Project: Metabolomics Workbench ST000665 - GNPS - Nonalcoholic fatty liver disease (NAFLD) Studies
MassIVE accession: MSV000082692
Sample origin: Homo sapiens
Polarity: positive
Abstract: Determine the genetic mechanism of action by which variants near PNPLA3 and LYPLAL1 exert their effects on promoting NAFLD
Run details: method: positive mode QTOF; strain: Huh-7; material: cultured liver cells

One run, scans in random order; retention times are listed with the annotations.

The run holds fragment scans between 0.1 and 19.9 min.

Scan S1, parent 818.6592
184.073, 0.351 "C5H15NO4P+"; 185.078, 0.046; 186.078, 0.019; 195.035, 0.035; 493.392, 0.053; 519.407, 0.032; 519.422, 0.015; 624.622, 0.052; 629.557, 0.028; 633.584, 0.072 "C41H77O4+"; 677.632, 0.034; 760.558, 0.017; 760.590, 0.054 "C42H83NO8P+"; 818.668, 1.000 "C46H93NO8P+ (precursor)"
Result: Lipid: PC 38:0 (C46H92NO8P, [M+H]+). RT = 523 s

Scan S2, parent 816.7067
184.073, 0.027; 493.423, 0.023 "C31H57O4+"; 495.444, 0.033; 517.425, 0.069 "C33H57O4+"; 519.437, 0.025; 545.457, 0.069 "C35H61O4+"; 547.471, 0.295 "C35H63O4+"; 549.489, 0.157 "C35H65O4+"; 571.466, 0.040; 573.488, 0.173 "C37H65O4+"; 575.499, 0.022; 631.566, 0.018 "C41H75O4+"; 799.688, 0.022 "C51H91O6+"; 816.703, 1.000 "C51H94NO6+ (precursor)"
Result: [M+NH4]+ of TG 48:4, C51H90O6 (rule-based lipid annotation). RT = 592 s

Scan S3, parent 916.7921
279.233, 0.012; 339.289, 0.012; 577.520, 0.022; 591.497, 0.045 "C37H67O5+"; 601.513, 0.021; 603.533, 0.249 "C39H71O4+"; 617.512, 0.763 "C39H69O5+"; 619.526, 0.030; 629.547, 0.027; 851.509, 0.012; 881.560, 0.013; 881.748, 0.020; 899.767, 0.310 "C57H103O7+"; 916.793, 1.000 "C57H106NO7+ (precursor)"
Result: C57H106NO7+; most likely C57H102O7 as [M+NH4]+. No structure assigned. Likely class: Glycerolipids. Estimated probability 0.96. RT = 581 s

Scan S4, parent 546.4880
57.072, 0.011; 147.045, 0.085 "C9H7O2+"; 165.055, 0.179 "C9H9O3+"; 203.106, 0.080 "C13H15O2+"; 221.119, 0.192 "C13H17O3+"; 259.169, 0.309 "C17H23O2+"; 277.182, 0.047; 473.396, 0.161; 527.767, 0.014; 529.462, 1.000 "C35H61O3+"
Result: Composition C35H64NO3+; not identified further. Estimated probability 1.00. RT = 506 s

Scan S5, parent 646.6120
250.254, 0.042 "C17H32N+"; 262.254, 0.447 "C18H32N+"; 264.269, 0.082 "C18H34N+"; 280.264, 0.079 "C18H34NO+"; 282.279, 0.012; 598.592, 0.032; 610.591, 0.138 "C42H76NO+"; 628.602, 1.000 "C42H78NO2+"; 646.611, 0.242 "C42H80NO3+ (precursor)"
Result: C42H80NO3+; most likely C42H79NO3 as [M+H]+. No structure assigned. Likely class: Sphingolipids. Estimated probability 0.99. RT = 491 s

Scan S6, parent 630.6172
252.268, 0.034 "C17H34N+"; 264.269, 0.396 "C18H34N+"; 282.279, 0.057 "C18H36NO+"; 600.607, 0.025 "C41H78NO+"; 612.607, 0.103 "C42H78NO+"; 628.616, 0.007; 630.618, 1.000 "C42H80NO2+ (precursor)"
Result: Composition C42H80NO2+; not identified further. Likely class: Sphingolipids. Estimated probability 1.00. RT = 513 s

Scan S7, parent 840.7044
339.287, 0.017; 495.430, 0.016; 519.436, 0.035; 541.419, 0.034; 541.440, 0.019; 571.472, 0.268 "C37H63O4+"; 573.486, 0.231 "C37H65O4+"; 655.564, 0.020 "C43H75O4+"; 763.509, 0.055; 775.533, 0.038; 782.568, 0.024; 793.546, 0.023; 823.681, 0.045 "C53H91O6+"; 840.706, 1.000 "C53H94NO6+ (precursor)"
Result: [M+NH4]+ of TG 50:6, C53H90O6 (rule-based lipid annotation). RT = 589 s

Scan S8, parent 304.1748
69.034, 0.055 "C4H5O+"; 111.118, 0.010; 113.060, 1.000 "C6H9O2+"; 183.955, 0.014; 262.985, 0.014; 287.149, 0.145 "C14H23O6+"; 304.177, 0.166 "C14H26NO6+ (precursor)"
Result: Composition C14H26NO6+; not identified further. Likely class: Carboxylic acids and derivatives. Estimated probability 1.00. RT = 555 s

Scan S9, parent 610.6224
282.279, 0.011; 309.328, 0.153 "C20H41N2+"; 310.312, 0.278 "C20H40NO+"; 327.338, 0.167 "C20H43N2O+"; 550.624, 0.012; 565.566, 0.046 "C36H73N2O2+"; 575.585, 0.011; 591.699, 0.010; 593.597, 1.000 "C38H77N2O2+"
Result: Best ion formula, uncertain: C38H80N3O2+. This ion alone may not settle the call. Estimated probability 0.87. RT = 498 s

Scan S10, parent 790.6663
184.073, 0.178 "C5H15NO4P+"; 185.076, 0.009; 605.550, 0.176; 649.516, 0.018 "C36H74O7P+"; 649.635, 0.005; 672.630, 0.006; 730.543, 0.006; 788.112, 0.006; 790.661, 1.000 "C45H93NO7P+ (precursor)"
Result: Level 3: PC O-37:0 | C45H92NO7P | [M+H]+. RT = 536 s

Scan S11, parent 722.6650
265.253, 0.011; 339.290, 0.457 "C21H39O3+"; 349.347, 0.019; 423.383, 0.526 "C27H51O3+"; 451.415, 0.010; 687.628, 1.000 "C45H83O4+"; 705.639, 0.093 "C45H85O5+"; 722.664, 0.528 "C45H88NO5+ (precursor)"
Result: Fragments are those of a diacylglycerol. Mass fits DG 18:1_24:1, C45H84O5, as [M+NH4]+. Chain lengths come from the fragments; sn-positions and double-bond positions are open. RT = 562 s

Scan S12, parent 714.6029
243.207, 0.029; 310.313, 0.044 "C20H40NO+"; 323.271, 0.051; 339.289, 0.372 "C21H39O3+"; 341.285, 0.108 "C24H37O+"; 363.285, 0.022; 389.306, 0.023 "C25H41O3+"; 391.325, 0.115 "C28H41N+•"; 393.340, 0.038; 415.322, 0.167 "C27H43O3+"; 632.525, 0.027 "C39H70NO5+"; 679.564, 0.313 "C45H75O4+"; 697.572, 0.467; 714.598, 1.000 "C45H80NO5+ (precursor)"
Result: The ion is best explained as C45H80NO5+. RT = 497 s

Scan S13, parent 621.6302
282.281, 0.019 "C18H36NO+"; 309.326, 0.063 "C20H41N2+"; 310.311, 0.165 "C20H40NO+"; 327.336, 0.072 "C20H43N2O+"; 337.358, 0.076 "C22H45N2+"; 338.341, 0.187 "C22H44NO+"; 355.370, 0.082 "C22H47N2O+"; 366.371, 0.024 "C24H48NO+"; 383.400, 0.011 "C24H51N2O+"; 550.629, 0.017 "C38H80N+"; 603.620, 0.016 "C40H79N2O+"; 612.878, 0.013; 619.646, 0.012; 621.628, 1.000 "C40H81N2O2+ (precursor)"
Result: C40H81N2O2+; most likely C40H80N2O2 as [M+H]+. No structure assigned. Estimated probability 0.99. RT = 526 s.
Structure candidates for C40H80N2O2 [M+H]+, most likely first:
  CCCCCCCCCCCCCCCCCCCC(=O)NCCNC(=O)CCCCCCCCCCCCCCCCC (in silico) (0.21)
  none of these (0.79)

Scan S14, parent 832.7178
59.062, 0.013; 184.074, 0.136 "C5H15NO4P+"; 281.044, 0.011; 549.546, 0.010; 649.520, 0.016 "C36H74O7P+"; 745.468, 0.011; 745.516, 0.007; 747.504, 0.014; 747.656, 0.009; 769.470, 0.008; 773.473, 0.013; 773.506, 0.025; 829.973, 0.006; 832.712, 1.000 "C48H99NO7P+ (precursor)"
Result: [M+H]+ of PC O-40:0, C48H98NO7P (rule-based lipid annotation). RT = 588 s

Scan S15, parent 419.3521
57.073, 0.069; 71.089, 0.108; 107.049, 1.000 "C7H7O+"; 121.066, 0.111 "C8H9O+"; 149.026, 0.179; 149.061, 0.599 "C9H9O2+"; 167.071, 0.353 "C9H11O3+"; 195.037, 0.088; 195.055, 0.068; 275.164, 0.089; 293.170, 0.205; 314.991, 0.069; 333.002, 0.036; 419.353, 0.454 "C27H47O3+ (precursor)"
Result: Composition C27H47O3+; not identified further. Possibly formed in the source. Estimated probability 0.90. RT = 495 s

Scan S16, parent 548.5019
107.050, 0.206 "C7H7O+"; 121.066, 0.018; 149.060, 0.537 "C9H9O2+"; 163.112, 0.082 "C11H15O+"; 167.071, 0.282 "C9H11O3+"; 205.122, 0.046 "C13H17O2+"; 219.175, 0.045 "C15H23O+"; 419.353, 0.931 "C27H47O3+"; 475.415, 1.000 "C31H55O3+"; 531.477, 0.165 "C35H63O3+"; 548.503, 0.620 "C35H66NO3+ (precursor)"
Result: Composition C35H66NO3+; not identified further. Likely class: Fatty Acyls. Estimated probability 1.00. RT = 501 s

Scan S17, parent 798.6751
184.074, 0.096; 217.018, 0.253; 250.255, 0.054 "C17H32N+"; 264.270, 0.183 "C18H34N+"; 282.279, 0.036; 339.291, 0.073 "C21H39O3+"; 365.306, 0.050 "C23H41O3+"; 411.046, 0.434; 600.601, 0.104; 605.073, 0.140; 618.616, 0.410 "C41H80NO2+"; 636.624, 0.085; 657.576, 0.081; 780.669, 1.000 "C47H90NO7+"
Result: C47H92NO8+; most likely C47H91NO8 as [M+H]+. No structure assigned. Likely class: Sphingolipids. Estimated probability 0.94. RT = 494 s

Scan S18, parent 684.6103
239.240, 0.013; 383.313, 0.308; 411.346, 0.430 "C25H47O4+"; 439.378, 0.036 "C27H51O4+"; 467.410, 0.012; 495.437, 0.010; 523.466, 0.013; 529.460, 0.036; 551.506, 0.096 "C35H67O4+"; 579.535, 0.345 "C37H71O4+"; 680.615, 0.084; 680.654, 0.008; 682.405, 0.010; 684.619, 1.000 "C41H82NO6+ (precursor)"
Result: Lipid: TG 38:0 (C41H78O6, [M+NH4]+). RT = 556 s

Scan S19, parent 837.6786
654.614, 0.108; 778.609, 0.207 "C44H86NNaO6P+"; 837.681, 1.000 "C47H95N2NaO6P+ (precursor)"
Result: Lipid SM 42:1;O2 (C47H95N2O6P, [M+Na]+); chains and positions are not fixed. Estimated probability 0.94. RT = 513 s

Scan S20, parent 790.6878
184.073, 0.049; 339.289, 0.018 "C21H39O3+"; 491.411, 0.067 "C31H55O4+"; 493.422, 0.028; 519.439, 0.088 "C33H59O4+"; 521.456, 0.264 "C33H61O4+"; 545.457, 0.041 "C35H61O4+"; 547.471, 0.222 "C35H63O4+"; 549.490, 0.036 "C35H65O4+"; 573.486, 0.054 "C37H65O4+"; 575.502, 0.017 "C37H67O4+"; 605.551, 0.166 "C39H73O4+"; 649.515, 0.027; 790.688, 1.000 "C49H92NO6+ (precursor)"
Result: triacylglycerol; TG 46:3; C49H88O6; [M+NH4]+. RT = 586 s

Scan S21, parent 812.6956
184.075, 0.093; 252.273, 0.021; 264.270, 0.249 "C18H34N+"; 282.281, 0.026 "C18H36NO+"; 602.620, 0.027; 614.625, 0.126 "C42H80NO+"; 616.638, 0.019 "C42H82NO+"; 627.536, 0.024; 632.633, 0.472 "C42H82NO2+"; 650.643, 0.047; 753.532, 0.011; 794.684, 1.000 "C48H92NO7+"; 812.686, 0.511
Result: Tentative: HexCer 18:1;O2/24:0 (C48H93NO8, [M+H]+). (hexosylceramide). RT = 508 s

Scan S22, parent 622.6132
236.237, 0.071 "C16H30N+"; 250.255, 0.012; 252.269, 0.038; 254.248, 0.012; 264.269, 0.457 "C18H34N+"; 282.280, 0.072 "C18H36NO+"; 340.361, 0.013; 574.594, 0.032; 586.593, 0.109 "C40H76NO+"; 604.603, 1.000 "C40H78NO2+"; 622.614, 0.208 "C40H80NO3+ (precursor)"
Result: Lipid: Cer 18:1;O2/22:0 (C40H79NO3, [M+H]+). RT = 513 s

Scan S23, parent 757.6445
59.063, 0.042; 184.072, 0.072; 281.049, 0.129; 341.014, 0.164; 355.064, 0.069; 359.034, 0.047; 415.044, 0.084; 429.088, 0.103; 503.113, 0.244; 616.607, 0.082 "C41H78NO2+"; 671.552, 0.064; 672.557, 1.000 "C42H74NO5+"; 672.616, 0.102 "C43H80N2O3+•"; 697.349, 0.044
Result: Composition C47H85N2O5+; not identified further. This ion alone may not settle the call. Estimated probability 0.96. RT = 517 s

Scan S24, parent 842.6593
116.969, 0.073; 184.073, 0.530 "C5H15NO4P+"; 185.075, 0.046; 195.036, 1.000; 630.620, 0.053 "C42H80NO2+"; 648.633, 0.017; 657.579, 0.066 "C43H77O4+"; 672.567, 0.061 "C39H79NO5P+"; 784.602, 0.021; 825.648, 0.028
Result: [M+H]+ of PC 40:2, C48H92NO8P (rule-based lipid annotation). RT = 515 s

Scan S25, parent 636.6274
238.251, 0.011; 250.253, 0.107 "C17H32N+"; 252.268, 0.029; 264.269, 0.359 "C18H34N+"; 268.263, 0.021; 278.286, 0.012; 282.281, 0.056 "C18H36NO+"; 354.374, 0.013; 537.542, 0.026; 588.604, 0.033; 600.607, 0.113 "C41H78NO+"; 618.618, 1.000 "C41H80NO2+"; 636.625, 0.222 "C41H82NO3+ (precursor)"
Result: Level 3: Cer 18:1;O2/23:0 | C41H81NO3 | [M+H]+. RT = 526 s

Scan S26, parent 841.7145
116.969, 0.021; 134.979, 0.006; 184.074, 0.234 "C5H15NO4P+"; 185.076, 0.006; 195.036, 0.402; 196.042, 0.005; 656.572, 0.005; 841.711, 1.000 "C49H98N2O6P+ (precursor)"
Result: sphingomyelin; SM 44:2;O2; C49H97N2O6P; [M+H]+. RT = 494 s

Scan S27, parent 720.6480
184.073, 0.045; 338.341, 0.032; 339.290, 0.376 "C21H39O3+"; 365.304, 0.066 "C23H41O3+"; 367.326, 0.035; 395.350, 0.083 "C25H47O3+"; 421.368, 0.426 "C27H49O3+"; 423.381, 0.040 "C27H51O3+"; 579.534, 0.253 "C37H71O4+"; 605.559, 0.048; 621.627, 0.247; 685.613, 1.000 "C45H81O4+"; 703.624, 0.248 "C45H83O5+"; 720.652, 0.726 "C45H86NO5+ (precursor)"
Result: Lipid: DG 18:1_24:2 (C45H82O5, [M+NH4]+). RT = 544 s
